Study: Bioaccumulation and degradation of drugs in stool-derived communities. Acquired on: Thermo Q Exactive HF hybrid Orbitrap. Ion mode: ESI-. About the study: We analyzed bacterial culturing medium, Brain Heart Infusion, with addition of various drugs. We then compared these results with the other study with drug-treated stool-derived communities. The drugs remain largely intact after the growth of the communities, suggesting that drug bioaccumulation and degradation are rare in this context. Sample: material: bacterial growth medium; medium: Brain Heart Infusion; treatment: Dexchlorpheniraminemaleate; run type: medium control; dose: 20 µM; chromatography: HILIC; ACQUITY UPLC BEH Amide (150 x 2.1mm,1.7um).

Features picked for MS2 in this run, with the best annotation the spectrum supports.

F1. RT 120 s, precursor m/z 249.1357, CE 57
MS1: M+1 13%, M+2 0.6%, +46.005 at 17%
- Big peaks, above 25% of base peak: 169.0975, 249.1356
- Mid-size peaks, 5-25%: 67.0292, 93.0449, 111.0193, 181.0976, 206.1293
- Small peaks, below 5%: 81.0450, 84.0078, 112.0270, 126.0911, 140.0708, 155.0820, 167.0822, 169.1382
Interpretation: Composition C12H17N4O2-; not identified further. Class: Carboxylic acids and derivatives.
Fragment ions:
  m/z 249.1356 precursor
  m/z 206.1293 C11H16N3O- (loss of HNCO)
  m/z 181.0976 C9H13N2O2- (loss of C3H4N2)
  m/z 169.0975 C8H13N2O2- (loss of C4H4N2)
  m/z 140.0708 C7H10NO2- (loss of C5H7N3)
  m/z 111.0193 C4H3N2O2- (loss of C8H14N2)
  m/z 93.0449 C5H5N2- (loss of C7H12N2O2)
  m/z 67.0292 C3H3N2- (loss of C9H14N2O2)

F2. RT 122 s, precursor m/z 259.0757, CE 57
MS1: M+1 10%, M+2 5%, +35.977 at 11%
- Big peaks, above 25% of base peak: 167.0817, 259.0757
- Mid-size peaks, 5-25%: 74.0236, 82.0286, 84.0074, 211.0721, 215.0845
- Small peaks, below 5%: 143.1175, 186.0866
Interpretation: Composition C10H15N2O4S-; not identified further. Class: Carboxylic acids and derivatives.
Fragment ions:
  m/z 259.0757 precursor
  m/z 215.0845 C9H15N2O2S- (loss of CO2)
  m/z 211.0721 C9H11N2O4- (loss of CH4S)
  m/z 167.0817 C8H11N2O2- (loss of C2H4O2S)
  m/z 143.1175 C7H15N2O- (loss of C3O3S)
  m/z 84.0074 C3H2NO2- (loss of C7H13NO2S)
  m/z 82.0286 C4H4NO- (loss of C6H11NO3S)
  m/z 74.0236 C2H4NO2- (loss of C8H11NO2S)

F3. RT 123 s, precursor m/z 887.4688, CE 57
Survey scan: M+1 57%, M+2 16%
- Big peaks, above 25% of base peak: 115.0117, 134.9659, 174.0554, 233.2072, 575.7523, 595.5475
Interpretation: No annotation.

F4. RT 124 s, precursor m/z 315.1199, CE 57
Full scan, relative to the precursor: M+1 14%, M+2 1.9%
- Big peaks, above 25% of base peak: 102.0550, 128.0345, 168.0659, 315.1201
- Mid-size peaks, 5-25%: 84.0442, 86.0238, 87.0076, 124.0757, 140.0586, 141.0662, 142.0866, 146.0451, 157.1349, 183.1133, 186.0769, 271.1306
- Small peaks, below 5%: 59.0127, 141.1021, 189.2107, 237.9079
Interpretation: Composition C13H19N2O7-; not identified further. Class: Carboxylic acids and derivatives.
Fragment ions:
  m/z 315.1201 precursor
  m/z 186.0769 C8H12NO4- (loss of C5H7NO3)
  m/z 183.1133 C9H15N2O2- (loss of C4H4O5)
  m/z 168.0659 C8H10NO3- (loss of C5H9NO4)
  m/z 146.0451 C5H8NO4- (loss of C8H11NO3)
  m/z 142.0866 C7H12NO2- (loss of C6H7NO5)
  m/z 141.1021 C7H13N2O- (loss of C6H6O6)
  m/z 141.0662 C6H9N2O2- (loss of C7H10O5)
  m/z 128.0345 C5H6NO3- (loss of C8H13NO4)
  m/z 124.0757 C7H10NO- (loss of C6H9NO6)
  m/z 102.0550 C4H8NO2-
  m/z 87.0076 C3H3O3-
  m/z 86.0238 C3H4NO2-
  m/z 84.0442 C4H6NO-
  m/z 59.0127 C2H3O2-

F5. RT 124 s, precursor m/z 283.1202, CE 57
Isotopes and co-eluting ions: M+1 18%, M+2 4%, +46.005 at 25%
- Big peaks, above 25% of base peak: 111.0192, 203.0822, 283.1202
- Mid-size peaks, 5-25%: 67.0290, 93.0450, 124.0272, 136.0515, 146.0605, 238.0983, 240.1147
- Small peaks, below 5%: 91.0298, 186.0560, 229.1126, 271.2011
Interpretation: Composition C15H15N4O2-; not identified further. Class: Carboxylic acids and derivatives.
Fragment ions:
  m/z 283.1202 precursor
  m/z 240.1147 C14H14N3O- (loss of HNCO)
  m/z 238.0983 C14H12N3O- (loss of CH3NO)
  m/z 203.0822 C11H11N2O2- (loss of C4H4N2)
  m/z 186.0560 C11H8NO2- (loss of C4H7N3)
  m/z 146.0605 C9H8NO- (loss of C6H7N3O)
  m/z 136.0515 C6H6N3O- (loss of C9H9NO)
  m/z 111.0192 C4H3N2O2- (loss of C11H12N2)
  m/z 93.0450 C5H5N2- (loss of C10H10N2O2)
  m/z 91.0298 C5H3N2- (loss of C10H12N2O2)
  m/z 67.0290 C3H3N2-

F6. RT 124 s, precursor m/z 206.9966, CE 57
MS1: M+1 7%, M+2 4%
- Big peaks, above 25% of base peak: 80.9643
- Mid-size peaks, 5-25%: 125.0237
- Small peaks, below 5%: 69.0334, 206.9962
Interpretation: Composition C6H7O6S-; not identified further.
Fragment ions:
  m/z 206.9962 precursor
  m/z 125.0237 C6H5O3- (loss of H2O3S)
  m/z 80.9643 HO3S- (loss of C6H6O3)

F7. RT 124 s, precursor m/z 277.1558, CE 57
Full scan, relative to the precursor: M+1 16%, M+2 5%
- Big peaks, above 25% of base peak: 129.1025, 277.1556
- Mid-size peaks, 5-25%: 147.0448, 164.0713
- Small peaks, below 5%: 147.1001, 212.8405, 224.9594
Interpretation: Composition C15H21N2O3-; not identified further. Class: Carboxylic acids and derivatives.
Fragment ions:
  m/z 277.1556 precursor
  m/z 164.0713 C9H10NO2- (loss of C6H11NO)
  m/z 147.1001 C7H15O3- (loss of C8H6N2)
  m/z 147.0448 C9H7O2- (loss of C6H14N2O)
  m/z 129.1025 C6H13N2O- (loss of C9H8O2)

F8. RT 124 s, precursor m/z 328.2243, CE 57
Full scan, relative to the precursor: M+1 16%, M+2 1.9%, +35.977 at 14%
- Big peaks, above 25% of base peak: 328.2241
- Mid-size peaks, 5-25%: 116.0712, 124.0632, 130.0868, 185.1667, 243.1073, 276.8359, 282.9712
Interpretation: Likely formula C16H31N3O4 ([M-H]-, ion C16H30N3O4-).
Fragment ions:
  m/z 328.2241 precursor
  m/z 130.0868 C6H12NO2- (loss of C10H18N2O2)
  m/z 116.0712 C5H10NO2-
